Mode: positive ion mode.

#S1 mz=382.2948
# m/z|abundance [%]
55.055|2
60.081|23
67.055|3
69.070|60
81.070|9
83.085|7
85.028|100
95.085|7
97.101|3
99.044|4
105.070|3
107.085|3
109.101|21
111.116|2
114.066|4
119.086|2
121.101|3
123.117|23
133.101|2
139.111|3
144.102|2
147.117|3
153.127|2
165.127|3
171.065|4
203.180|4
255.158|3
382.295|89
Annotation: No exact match. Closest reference: CAR 18:2 ([M+H]+ 424.3421), shifted by -42.0470 (-C3H6). That gives C22H39NO4 ([M+H]+). Reads as C3H6 fewer (shorter chain). Treat the relationship as a lead only. It comes off at 319 s.
Fragment ions: 55.055 C4H7+ | 60.081 C3H10N+ | 67.055 C5H7+ | 69.070 C5H9+ | 81.070 C6H9+ | 83.085 C6H11+ | 85.028 C4H5O2+ | 95.085 C7H11+ | 97.101 C7H13+ | 105.070 C8H9+ | 109.101 C8H13+ | 111.116 C8H15+ | 119.086 C9H11+ | 121.101 C9H13+ | 123.117 C9H15+ | 144.102 C7H14NO2+ | 147.117 C11H15+ | 203.180 C15H23+ | 382.295 C22H40NO4+ precursor

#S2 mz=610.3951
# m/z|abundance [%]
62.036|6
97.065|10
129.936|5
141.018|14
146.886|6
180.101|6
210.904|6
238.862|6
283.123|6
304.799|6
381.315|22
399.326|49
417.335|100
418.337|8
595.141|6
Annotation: Likely formula C33H52O9 ([M+NH4]+, ion C33H56NO9+). Likely class: Steroids and steroid derivatives. It comes off at 326 s.
Fragment ions: 97.065 C6H9O+ | 141.018 C6H5O4+ | 180.101 C10H14NO2+ | 381.315 C27H41O+ | 399.326 C27H43O2+ | 417.335 C27H45O3+

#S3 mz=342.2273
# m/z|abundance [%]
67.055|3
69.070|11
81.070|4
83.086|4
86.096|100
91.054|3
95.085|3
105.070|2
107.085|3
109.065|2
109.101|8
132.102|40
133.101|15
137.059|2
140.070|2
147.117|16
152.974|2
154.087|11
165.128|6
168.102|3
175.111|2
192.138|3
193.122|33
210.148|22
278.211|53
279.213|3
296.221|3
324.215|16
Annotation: Likely formula C18H31NO5 ([M+H]+, ion C18H32NO5+). Likely class: Carboxylic acids and derivatives. It comes off at 327 s.
Fragment ions: 69.070 C5H9+ | 86.096 C5H12N+ | 109.101 C8H13+ | 132.102 C6H14NO2+ | 133.101 C10H13+ | 147.117 C11H15+ | 154.087 C8H12NO2+ | 165.128 C11H17O+ | 193.122 C12H17O2+ | 210.148 C12H20NO2+ | 278.211 C17H28NO2+ | 324.215 C18H30NO4+

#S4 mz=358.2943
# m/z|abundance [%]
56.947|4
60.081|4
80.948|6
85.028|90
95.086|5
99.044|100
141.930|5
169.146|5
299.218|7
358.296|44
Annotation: Ion formula C20H40NO4+; adduct and structure open. Likely class: Fatty Acyls. It comes off at 328 s.
Fragment ions: 60.081 C3H10N+ | 85.028 C4H5O2+ | 95.086 C7H11+ | 99.044 C5H7O2+ | 358.296 C20H40NO4+ precursor

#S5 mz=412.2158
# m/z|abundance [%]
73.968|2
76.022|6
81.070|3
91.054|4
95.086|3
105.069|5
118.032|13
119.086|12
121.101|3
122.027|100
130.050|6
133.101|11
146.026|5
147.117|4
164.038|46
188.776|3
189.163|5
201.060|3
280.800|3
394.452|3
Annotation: Likely formula C21H33NO5S ([M+H]+, ion C21H34NO5S+). Likely class: Carboxylic acids and derivatives. It comes off at 341 s.
Fragment ions: 76.022 C2H6NS+ | 91.054 C7H7+ | 105.069 C8H9+ | 118.032 C4H8NOS+ | 119.086 C9H11+ | 122.027 C3H8NO2S+ | 130.050 C5H8NO3+ | 133.101 C10H13+ | 146.026 C5H8NO2S+ | 164.038 C5H10NO3S+ | 189.163 C14H21+
Chance of each structure for C21H33NO5S [M+H]+: CCCCCCCC=CC=CC=CC(CC(=O)O)SCC(NC(C)=O)C(=O)O (in silico): 0.14 | CCCCCC=CC=CC=CC(CCCC(=O)O)SCC(NC(C)=O)C(=O)O (in silico): 0.03 | none of these: 0.83

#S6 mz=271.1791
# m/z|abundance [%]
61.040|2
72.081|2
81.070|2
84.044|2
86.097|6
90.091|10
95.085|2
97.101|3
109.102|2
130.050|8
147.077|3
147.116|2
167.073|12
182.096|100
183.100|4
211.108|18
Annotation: Doxylamine, CN(C)CCOC(C)(c1ccccc1)c1ccccn1 or a close isomer (C17H22N2O, [M+H]+). Likely class: Benzene and substituted derivatives. It comes off at 345 s.
Fragment ions: 86.097 C5H12N+ | 90.091 C4H12NO+ | 167.073 C12H9N+• | 182.096 C13H12N+
Chance of each structure for C17H22N2O [M+H]+: Doxylamine, CN(C)CCOC(C)(c1ccccc1)c1ccccn1: 0.43 | none of these: 0.57

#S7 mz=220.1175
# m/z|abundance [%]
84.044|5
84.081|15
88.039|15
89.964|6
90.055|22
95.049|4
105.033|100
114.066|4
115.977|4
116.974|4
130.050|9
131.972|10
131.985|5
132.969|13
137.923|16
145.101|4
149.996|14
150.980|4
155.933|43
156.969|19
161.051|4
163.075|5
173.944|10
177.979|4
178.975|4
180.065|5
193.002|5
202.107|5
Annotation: Likely formula C9H17NO5 ([M+H]+, ion C9H18NO5+). It comes off at 445 s.
Fragment ions: 84.044 C4H6NO+ | 84.081 C5H10N+ | 88.039 C3H6NO2+ | 90.055 C3H8NO2+ | 95.049 C6H7O+ | 105.033 C7H5O+ | 130.050 C5H8NO3+ | 202.107 C9H16NO4+
Chance of each structure for C9H17NO5 [M+H]+: pantothenic acid, CC(C)(CO)C(O)C(=O)NCCC(=O)O: 0.08 | 2-[(2,4-dihydroxy-3,3-dimethylbutanoyl)amino]propanoic acid, CC(NC(=O)C(O)C(C)(C)CO)C(=O)O: 0.05 | none of these: 0.87

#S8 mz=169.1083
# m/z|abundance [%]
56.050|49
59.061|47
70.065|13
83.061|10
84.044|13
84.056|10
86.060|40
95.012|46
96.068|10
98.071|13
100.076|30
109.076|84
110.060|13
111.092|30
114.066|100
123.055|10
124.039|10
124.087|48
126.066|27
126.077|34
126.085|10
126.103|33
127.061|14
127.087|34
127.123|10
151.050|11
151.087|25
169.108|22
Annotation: Ion formula C7H13N4O+; adduct and structure open. It comes off at 554 s.
Fragment ions: 56.050 C3H6N+ | 59.061 C2H7N2+ | 70.065 C4H8N+ | 83.061 C4H7N2+ | 84.044 C4H6NO+ | 84.056 C3H6N3+ | 86.060 C4H8NO+ | 98.071 C4H8N3+ | 100.076 C5H10NO+ | 109.076 C6H9N2+ | 110.060 C6H8NO+ | 111.092 C6H11N2+ | 114.066 C4H8N3O+ | 123.055 C6H7N2O+ | 124.087 C6H10N3+ | 126.066 C5H8N3O+ | 126.103 C6H12N3+ | 127.061 C4H7N4O+ | 127.087 C6H11N2O+ | 169.108 C7H13N4O+ precursor

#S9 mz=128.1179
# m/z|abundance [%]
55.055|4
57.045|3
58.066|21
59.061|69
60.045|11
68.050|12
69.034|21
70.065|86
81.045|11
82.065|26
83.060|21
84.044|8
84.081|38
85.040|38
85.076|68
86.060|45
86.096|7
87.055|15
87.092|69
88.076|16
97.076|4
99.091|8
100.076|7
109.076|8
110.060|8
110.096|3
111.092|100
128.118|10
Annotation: Ion formula C6H14N3+; adduct and structure open. It comes off at 561 s.
Fragment ions: 58.066 C3H8N+ | 59.061 C2H7N2+ | 68.050 C4H6N+ | 70.065 C4H8N+ | 82.065 C5H8N+ | 83.060 C4H7N2+ | 84.081 C5H10N+ | 85.076 C4H9N2+ | 86.096 C5H12N+ | 87.092 C4H11N2+ | 97.076 C5H9N2+ | 99.091 C5H11N2+ | 111.092 C6H11N2+ | 128.118 C6H14N3+ precursor

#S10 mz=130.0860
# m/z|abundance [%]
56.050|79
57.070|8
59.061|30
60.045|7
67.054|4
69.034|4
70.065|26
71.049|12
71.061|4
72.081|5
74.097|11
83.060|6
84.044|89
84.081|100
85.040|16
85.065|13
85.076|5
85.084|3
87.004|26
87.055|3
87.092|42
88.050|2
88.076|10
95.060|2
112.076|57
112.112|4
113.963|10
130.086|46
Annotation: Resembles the [M+H]+ spectrum of 5-propyloxolan-2-one (CCCC1CCC(=O)O1, m/z 129.0910); the precursor differs by +N -CH. So [M+H]+ of C6H11NO2. The formula is firmer than the structure. It comes off at 565 s.
Fragment ions: 56.050 C3H6N+ | 70.065 C4H8N+ | 71.049 C4H7O+ | 84.044 C4H6NO+ | 84.081 C5H10N+ | 88.076 C4H10NO+ | 112.076 C6H10NO+ | 130.086 C6H12NO2+ precursor

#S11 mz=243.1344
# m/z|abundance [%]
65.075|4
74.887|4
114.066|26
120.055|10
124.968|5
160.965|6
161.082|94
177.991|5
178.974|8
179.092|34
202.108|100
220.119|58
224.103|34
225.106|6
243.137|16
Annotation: Ion formula C12H15N6+; adduct and structure open. This ion alone may not settle the call. It comes off at 588 s.
Fragment ions: 120.055 C6H6N3+ | 161.082 C8H9N4+ | 202.108 C10H12N5+ | 243.137 C12H15N6+ precursor

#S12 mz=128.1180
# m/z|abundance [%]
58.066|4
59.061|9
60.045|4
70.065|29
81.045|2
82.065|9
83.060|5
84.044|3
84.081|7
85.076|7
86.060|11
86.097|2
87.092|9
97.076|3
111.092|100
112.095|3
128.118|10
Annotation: Ion formula C6H14N3+; adduct and structure open. It comes off at 598 s.
Fragment ions: 59.061 C2H7N2+ | 70.065 C4H8N+ | 82.065 C5H8N+ | 83.060 C4H7N2+ | 84.081 C5H10N+ | 85.076 C4H9N2+ | 87.092 C4H11N2+ | 111.092 C6H11N2+ | 128.118 C6H14N3+ precursor
Chance of each structure for C6H13N3 [M+H]+: 2-(2-methyl-4,5-dihydroimidazol-1-yl)ethanamine, CC1=NCCN1CCN: 0.10 | none of these: 0.90

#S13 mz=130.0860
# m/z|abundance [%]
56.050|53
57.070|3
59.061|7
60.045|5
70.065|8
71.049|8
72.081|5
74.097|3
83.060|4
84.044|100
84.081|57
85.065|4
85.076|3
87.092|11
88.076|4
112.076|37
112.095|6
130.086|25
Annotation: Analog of 5-propyloxolan-2-one (CCCC1CCC(=O)O1); mass difference +0.9952, +N -CH. Formula C6H11NO2, [M+H]+. The formula is firmer than the structure. It comes off at 600 s.
Fragment ions: 56.050 C3H6N+ | 70.065 C4H8N+ | 71.049 C4H7O+ | 84.044 C4H6NO+ | 84.081 C5H10N+ | 88.076 C4H10NO+ | 112.076 C6H10NO+ | 130.086 C6H12NO2+ precursor

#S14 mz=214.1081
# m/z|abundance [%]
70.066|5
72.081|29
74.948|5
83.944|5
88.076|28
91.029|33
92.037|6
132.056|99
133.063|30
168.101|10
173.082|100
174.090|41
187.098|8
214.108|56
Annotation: Ion formula C11H12N5+; adduct and structure open. It comes off at 600 s.
Fragment ions: 70.066 C4H8N+ | 91.029 C5H3N2+ | 132.056 C7H6N3+ | 133.063 C7H7N3+• | 173.082 C9H9N4+ | 174.090 C9H10N4+• | 187.098 C10H11N4+ | 214.108 C11H12N5+ precursor

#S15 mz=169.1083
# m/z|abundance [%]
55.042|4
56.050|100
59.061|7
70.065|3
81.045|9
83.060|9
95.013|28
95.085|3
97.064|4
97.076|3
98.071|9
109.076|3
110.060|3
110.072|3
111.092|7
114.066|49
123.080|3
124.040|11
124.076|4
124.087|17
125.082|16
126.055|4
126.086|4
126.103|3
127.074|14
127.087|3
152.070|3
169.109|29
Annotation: Ion formula C7H13N4O+; adduct and structure open. It comes off at 607 s.
Fragment ions: 56.050 C3H6N+ | 59.061 C2H7N2+ | 81.045 C4H5N2+ | 83.060 C4H7N2+ | 98.071 C4H8N3+ | 111.092 C6H11N2+ | 114.066 C4H8N3O+ | 124.087 C6H10N3+ | 125.082 C5H9N4+ | 169.109 C7H13N4O+ precursor

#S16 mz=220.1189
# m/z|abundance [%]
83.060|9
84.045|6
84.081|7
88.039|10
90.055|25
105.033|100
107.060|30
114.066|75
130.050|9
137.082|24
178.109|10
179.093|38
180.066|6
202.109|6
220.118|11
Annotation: Best ion formula, uncertain: C10H14N5O+. This ion alone may not settle the call. It comes off at 628 s.
Fragment ions: 83.060 C4H7N2+ | 84.045 C4H6NO+ | 84.081 C5H10N+ | 105.033 C7H5O+ | 107.060 C6H7N2+ | 114.066 C4H8N3O+ | 137.082 C6H9N4+ | 178.109 C8H12N5+ | 179.093 C8H11N4O+ | 202.109 C10H12N5+ | 220.118 C10H14N5O+ precursor

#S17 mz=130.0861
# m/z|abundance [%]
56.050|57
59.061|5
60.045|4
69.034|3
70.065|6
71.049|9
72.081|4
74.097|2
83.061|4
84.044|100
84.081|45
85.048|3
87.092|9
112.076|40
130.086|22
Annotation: Likely formula C6H11NO2 ([M+H]+, ion C6H12NO2+). It comes off at 631 s.
Fragment ions: 56.050 C3H6N+ | 70.065 C4H8N+ | 71.049 C4H7O+ | 84.044 C4H6NO+ | 84.081 C5H10N+ | 112.076 C6H10NO+ | 130.086 C6H12NO2+ precursor

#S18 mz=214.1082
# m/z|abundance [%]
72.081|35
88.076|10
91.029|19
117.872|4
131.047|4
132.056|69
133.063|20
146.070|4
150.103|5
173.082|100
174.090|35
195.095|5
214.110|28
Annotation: Ion formula C11H12N5+; adduct and structure open. It comes off at 631 s.
Fragment ions: 91.029 C5H3N2+ | 132.056 C7H6N3+ | 133.063 C7H7N3+• | 173.082 C9H9N4+ | 174.090 C9H10N4+• | 214.110 C11H12N5+ precursor

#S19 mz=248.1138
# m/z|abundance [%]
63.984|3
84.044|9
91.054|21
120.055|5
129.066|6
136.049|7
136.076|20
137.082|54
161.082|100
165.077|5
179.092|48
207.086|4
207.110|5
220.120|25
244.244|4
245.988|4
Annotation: Best formula C11H13N5O2 as [M+H]+; not identified further. It comes off at 639 s.
Fragment ions: 84.044 C4H6NO+ | 91.054 C7H7+ | 120.055 C6H6N3+ | 129.066 C5H9N2O2+ | 136.076 C8H10NO+ | 137.082 C6H9N4+ | 161.082 C8H9N4+ | 165.077 C7H9N4O+ | 179.092 C8H11N4O+ | 220.120 C10H14N5O+

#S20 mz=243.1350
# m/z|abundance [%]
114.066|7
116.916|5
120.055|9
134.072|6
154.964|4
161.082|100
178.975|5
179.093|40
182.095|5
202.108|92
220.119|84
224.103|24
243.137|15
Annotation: Ion formula C12H15N6+; adduct and structure open. This ion alone may not settle the call. It comes off at 649 s.
Fragment ions: 120.055 C6H6N3+ | 134.072 C7H8N3+ | 161.082 C8H9N4+ | 202.108 C10H12N5+ | 243.137 C12H15N6+ precursor

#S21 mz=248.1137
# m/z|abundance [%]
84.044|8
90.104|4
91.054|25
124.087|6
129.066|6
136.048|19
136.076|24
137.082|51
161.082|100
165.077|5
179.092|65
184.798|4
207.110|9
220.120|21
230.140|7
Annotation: C11H14N5O2+ fits the precursor and fragments; [M+H]+ of C11H13N5O2. Structure not assigned. It comes off at 671 s.
Fragment ions: 84.044 C4H6NO+ | 91.054 C7H7+ | 124.087 C6H10N3+ | 129.066 C5H9N2O2+ | 136.076 C8H10NO+ | 137.082 C6H9N4+ | 161.082 C8H9N4+ | 165.077 C7H9N4O+ | 179.092 C8H11N4O+ | 220.120 C10H14N5O+

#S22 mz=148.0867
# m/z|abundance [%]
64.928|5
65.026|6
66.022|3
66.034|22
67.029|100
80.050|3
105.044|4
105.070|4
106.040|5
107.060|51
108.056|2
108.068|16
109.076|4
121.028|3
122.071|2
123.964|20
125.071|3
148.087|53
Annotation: Ion formula C8H10N3+; adduct and structure open. It comes off at 683 s.
Fragment ions: 66.034 C4H4N+ | 67.029 C3H3N2+ | 105.044 C6H5N2+ | 106.040 C5H4N3+ | 107.060 C6H7N2+ | 108.068 C6H8N2+• | 109.076 C6H9N2+ | 148.087 C8H10N3+ precursor

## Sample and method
Source: Homo sapiens
Instrument: Q Exactive
Material: urine
Clinical group: type 1 diabetes, overweight
Method: C18 RP-UHPLC, positive mode, Q Exactive
Title: IIN - Seed Urine Data
Repository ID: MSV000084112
